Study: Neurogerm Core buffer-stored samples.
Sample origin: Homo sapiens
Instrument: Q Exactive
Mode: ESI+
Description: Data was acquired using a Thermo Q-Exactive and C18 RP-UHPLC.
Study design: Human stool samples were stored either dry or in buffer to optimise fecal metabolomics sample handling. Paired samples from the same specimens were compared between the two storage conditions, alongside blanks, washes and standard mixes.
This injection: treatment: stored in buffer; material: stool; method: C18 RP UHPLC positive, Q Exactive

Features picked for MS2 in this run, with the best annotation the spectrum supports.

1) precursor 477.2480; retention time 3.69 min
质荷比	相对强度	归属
70.0655	11
71.0494	32	C4H7O+
72.0808	9
86.0965	27
89.0596	17	C4H9O2+
95.0855	9	C7H11+
99.0441	92	C5H7O2+
107.0855	18	C8H11+
111.0806	47	C7H11O+
113.0595	9	C6H9O2+
119.0856	100	C9H11+
121.1013	23	C9H13+
133.1010	9	C10H13+
157.1012	9	C12H13+
159.1171	48	C12H15+
165.0912	16	C10H13O2+
167.1062	30	C10H15O2+
171.1168	10	C13H15+
189.0905	9	C12H13O2+
233.1170	11	C14H17O3+
283.1690	28	C19H23O2+
301.1794	26	C19H25O3+
321.1835	9
335.1990	8	C23H27O2+
353.2125	20	C23H29O3+
355.1898	9	C22H27O4+
371.2228	63	C23H31O4+
381.2074	20	C24H29O4+ (C2H8O4 lost)
395.2211	16	C25H31O4+ (CH6O4 lost)
399.2163	40	C24H31O5+ (C2H6O3 lost)
413.2322	73	C25H33O5+ (CH2O2 + H2O lost)
417.2259	9	C24H33O6+ (C2H4O2 lost)
423.2159	9	C26H31O5+ (3 H2O lost)
441.2306	36
447.3466	15
459.2389	49	C26H35O7+ (H2O lost)
Assignment: Level 4: C26H36O8 | [M+H]+.

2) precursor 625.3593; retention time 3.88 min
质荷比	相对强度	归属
55.0548	8	C4H7+
70.0655	8	C4H8N+
72.0811	7	C4H10N+
83.0858	8	C6H11+
86.0966	11	C5H12N+
126.0915	11	C7H12NO+
180.1024	6	C10H14NO2+
202.0836	8
231.1134	11	C13H15N2O2+
285.1591	7	C17H21N2O2+
289.1537	8	C16H21N2O3+
301.1539	40	C17H21N2O3+
329.1493	15	C18H21N2O4+
343.1659	37	C19H23N2O4+
344.1733	100	C19H24N2O4+•
345.1772	13
468.2494	95	C26H34N3O5+
469.2529	17
593.3341	64	C33H45N4O6+ (CH4O lost)
594.3334	9
Assignment: Ion C34H49N4O7+, likely [M+H]+ of C34H48N4O7; structure open. Likely class: Tetrapyrroles and derivatives.

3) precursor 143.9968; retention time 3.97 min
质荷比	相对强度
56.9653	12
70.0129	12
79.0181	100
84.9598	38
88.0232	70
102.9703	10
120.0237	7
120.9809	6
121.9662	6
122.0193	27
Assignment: Unassigned.

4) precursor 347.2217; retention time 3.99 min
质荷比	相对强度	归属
80.9481	7
81.0699	8	C6H9+
95.0858	4	C7H11+
107.0858	14	C8H11+
121.1010	4	C9H13+
133.1012	4	C10H13+
145.1013	8	C11H13+
146.1091	5
147.1169	9	C11H15+
155.0278	9
155.0859	4	C12H11+
157.1009	4	C12H13+
159.1173	13	C12H15+
160.1244	8
163.1117	4	C11H15O+
180.0479	4
198.0585	9
211.1483	11	C16H19+
222.1128	8
223.0544	15
235.1319	8	C14H19O3+
253.1952	85	C19H25+ (C2H6O4 lost)
254.2027	100	C19H26+•
255.2093	19	C19H27+ (C2H4O4 lost)
265.1936	14	C20H25+ (CH6O4 lost)
271.2061	16	C19H27O+ (C2H4O3 lost)
283.2048	24	C20H27O+ (CH2O2 + H2O lost)
311.1994	8	C21H27O2+ (2 H2O lost)
329.2108	92	C21H29O3+ (H2O lost)
330.2144	15
347.2216	51	C21H31O4+ (precursor)
Assignment: The ion is C21H31O4+. Likely class: Steroids and steroid derivatives.

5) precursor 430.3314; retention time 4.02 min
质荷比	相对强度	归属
60.0562	1
81.0336	1	C5H5O+
81.0698	1	C6H9+
100.0757	2	C5H10NO+
128.0707	20	C6H10NO2+
140.1071	1	C8H14NO+
161.1326	3	C12H17+
255.2105	1	C19H27+
273.2213	1	C19H29O+
430.3319	100	C27H44NO3+ (precursor)
Assignment: Ion C27H44NO3+, likely [M+H]+ of C27H43NO3; structure open.
